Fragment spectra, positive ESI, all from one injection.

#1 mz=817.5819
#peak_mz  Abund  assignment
245.155  2
337.255  4  C24H33O+
355.264  100  C24H35O2+
356.268  28
357.271  3
373.274  57  C24H37O3+
374.277  16
375.279  2
Result: The ion is C48H81O10+. Estimated probability 1.00. Retention 5.7 min.
Chance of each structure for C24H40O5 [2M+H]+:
cholic acid, CC(CCC(=O)O)C1CCC2C3C(O)CC4CC(O)CCC4(C)C3CC(O)C12C: 0.30
other: 0.70

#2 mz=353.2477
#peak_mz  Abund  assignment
95.087  15  C7H11+
119.087  16  C9H11+
123.081  18
131.085  32  C10H11+
143.086  85  C11H11+
144.090  16
145.101  100  C11H13+
157.102  72  C12H13+
159.116  18  C12H15+
169.100  42
170.109  25  C13H14+•
171.118  39  C13H15+
183.117  65  C14H15+
184.123  16
185.133  62  C14H17+
196.124  30  C15H16+•
197.131  36
199.149  43  C15H19+
209.133  56  C16H17+
210.138  22
211.149  20  C16H19+
225.164  53  C17H21+
227.143  45  C16H19O+
235.149  88  C18H19+
243.139  16  C16H19O2+
245.155  37  C16H21O2+
249.164  21  C19H21+
253.159  57  C18H21O+
271.169  48  C18H23O2+
285.187  27  C19H25O2+
297.186  59  C20H25O2+
307.245  17
311.199  15
317.226  39  C24H29+
335.238  45  C24H31O+
353.248  38  C24H33O2+ (precursor)
Result: The ion is C24H33O2+. Class: Steroids and steroid derivatives. Possibly formed in the source. Estimated probability 1.00. Retention 5.4 min.

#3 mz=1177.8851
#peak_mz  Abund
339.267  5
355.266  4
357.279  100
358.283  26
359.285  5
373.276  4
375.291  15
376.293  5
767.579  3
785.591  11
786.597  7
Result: Unassigned. Retention 6.5 min.

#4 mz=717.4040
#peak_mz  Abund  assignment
91.038  4  C3H7O3+
113.060  2
123.042  7
123.083  3
137.059  3
145.050  9  C6H9O4+
163.061  13  C6H11O5+
181.121  2
193.078  2
195.103  2
195.138  3
197.079  4
209.078  4
215.181  3
221.154  2
243.216  2
247.175  3
255.120  4
267.122  2
271.118  2
321.259  3
329.156  3
339.270  7  C24H35O+
340.270  2
341.152  2
357.279  100  C24H37O2+
358.281  25
359.280  3
375.290  4  C24H39O3+
Result: The ion is C36H61O14+. Class: Steroids and steroid derivatives. Estimated probability 0.98. Retention 5.5 min.

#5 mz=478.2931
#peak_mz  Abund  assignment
95.086  7  C7H11+
97.064  9  C6H9O+
98.987  5
101.059  7
109.102  8  C8H13+
111.080  7  C7H11O+
113.061  8  C6H9O2+
115.076  6  C6H11O2+
121.104  5
123.041  12
123.083  14
123.119  7
125.097  5  C8H13O+
133.104  5
135.117  11  C10H15+
137.058  14
137.096  5  C9H13O+
153.093  5
157.085  5
161.095  6
163.072  5
165.093  5
169.088  5
173.019  7
179.068  7
179.104  5
181.085  5
193.083  9
197.076  5
237.110  13
251.126  8
263.241  6
293.137  6
306.283  26
337.275  100  C21H37O3+
338.278  23
Result: lysophosphatidylethanolamine; LPE 18:2; C23H44NO7P; [M+H]+. Retention 6.7 min.

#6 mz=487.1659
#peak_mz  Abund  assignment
81.034  6  C5H5O+
85.030  41
97.028  8  C5H5O2+
97.064  6
99.045  7  C5H7O2+
109.029  9  C6H5O2+
109.064  5
123.042  17
127.039  45  C6H7O3+
145.050  100  C6H9O4+
146.053  8
147.048  5
153.057  6
161.133  5  C12H17+
163.061  21  C6H11O5+
165.058  6
165.092  6  C10H13O2+
179.071  5  C10H11O3+
183.064  5
193.085  9
197.077  5
209.081  12
210.084  5
223.093  7
237.114  6
255.122  6
267.121  6
269.134  7
273.225  13
315.192  6
317.109  6  C10H21O11+
325.115  6  C12H21O10+
333.207  5
383.292  6
412.317  6
430.332  22
Result: The ion is C18H31O15+. Class: Organooxygen compounds. Estimated probability 1.00. Retention 5.2 min.

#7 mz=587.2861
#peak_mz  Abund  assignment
297.124  6  C17H17N2O3+
299.138  2
331.169  6
343.166  2
344.177  12  C22H22N3O+
345.180  3
346.192  12  C22H24N3O+
347.194  3
360.208  21  C23H26N3O+
361.210  6
390.182  14  C23H24N3O3+
391.185  4
403.190  8
404.197  23  C24H26N3O3+
405.202  6
418.212  2
419.221  20
420.223  6
445.200  7
446.204  3
462.203  100  C26H28N3O5+
463.210  91
464.215  40
465.221  10
466.226  2
587.287  23  C33H39N4O6+ (precursor)
Result: Ion C33H39N4O6+, likely [M+H]+ of C33H38N4O6; structure open. Class: Tetrapyrroles and derivatives. Estimated probability 0.91. Retention 5.2 min.
Chance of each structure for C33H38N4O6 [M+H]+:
C=CC1=C(C)C(=O)NC1=CC1=NC(=Cc2[nH]c(CC3NC(=O)C(CC)=C3C)c(C)c2CCC(=O)O)C(CCC(=O)O)=C1C (in silico): 0.12
other: 0.88

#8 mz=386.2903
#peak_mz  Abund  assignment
81.071  13  C6H9+
93.071  8  C7H9+
95.086  69  C7H11+
97.065  6  C6H9O+
97.102  7  C7H13+
99.044  5  C5H7O2+
105.069  6
109.066  5  C7H9O+
109.102  42  C8H13+
110.106  6
111.083  6
119.084  5
121.105  5
123.043  11
123.080  9
123.117  24  C9H15+
135.117  8  C10H15+
139.008  7
144.103  16  C7H14NO2+
145.051  5  C6H9O4+
145.103  7
149.099  5
153.094  5
157.021  5
161.132  7
165.165  22  C12H21+
173.135  5
175.111  11
181.121  7
183.176  25
195.099  9
209.116  5
255.117  11
311.202  5
327.212  6
386.292  100  C21H40NO5+ (precursor)
Result: The ion is C21H40NO5+. Estimated probability 0.91. Retention 5.9 min.
Chance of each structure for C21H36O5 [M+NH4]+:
Carboprost, CCCCCC(C)(O)C=CC1C(O)CC(O)C1CC=CCCCC(=O)O: 0.16
COC(=O)CC1(C)CCC2(O1)C(C)C(O)CC1C(C)(C)C(O)CCC12C: 0.03
other: 0.81

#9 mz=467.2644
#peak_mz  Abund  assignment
123.043  17
123.079  15
143.085  20
145.101  12  C11H13+
147.117  12  C11H15+
155.085  32  C12H11+
156.090  13
157.102  100  C12H13+
158.105  13
159.117  26  C12H15+
167.086  17  C13H11+
181.103  15  C14H13+
183.117  77  C14H15+
185.132  19
195.118  14  C15H15+
197.133  14  C15H17+
199.149  51  C15H19+
203.106  81  C13H15O2+
209.080  16
209.134  49  C16H17+
210.136  18
223.093  16
223.148  39  C17H19+
227.144  22  C16H19O+
229.123  21  C15H17O2+
233.132  48  C18H17+
245.155  50  C16H21O2+
251.141  46
269.154  35
273.148  20
279.123  14  C15H19O5+
335.240  13
353.249  27  C24H33O2+
429.261  40
430.264  14
465.244  12
Result: Ion C25H39O8+, likely [M+H]+ of C25H38O8; structure open. Estimated probability 0.92. Retention 5.4 min.

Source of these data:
Study organism: Homo sapiens
MS platform: maXis
Preparation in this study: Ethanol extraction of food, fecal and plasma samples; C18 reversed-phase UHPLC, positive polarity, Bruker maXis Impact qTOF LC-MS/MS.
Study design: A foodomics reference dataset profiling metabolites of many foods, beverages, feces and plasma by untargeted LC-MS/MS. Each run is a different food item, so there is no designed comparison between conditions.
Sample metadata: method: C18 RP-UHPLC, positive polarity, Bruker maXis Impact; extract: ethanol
Data set: CIAO C18-LC-MS/MS Positive Polarity
MassIVE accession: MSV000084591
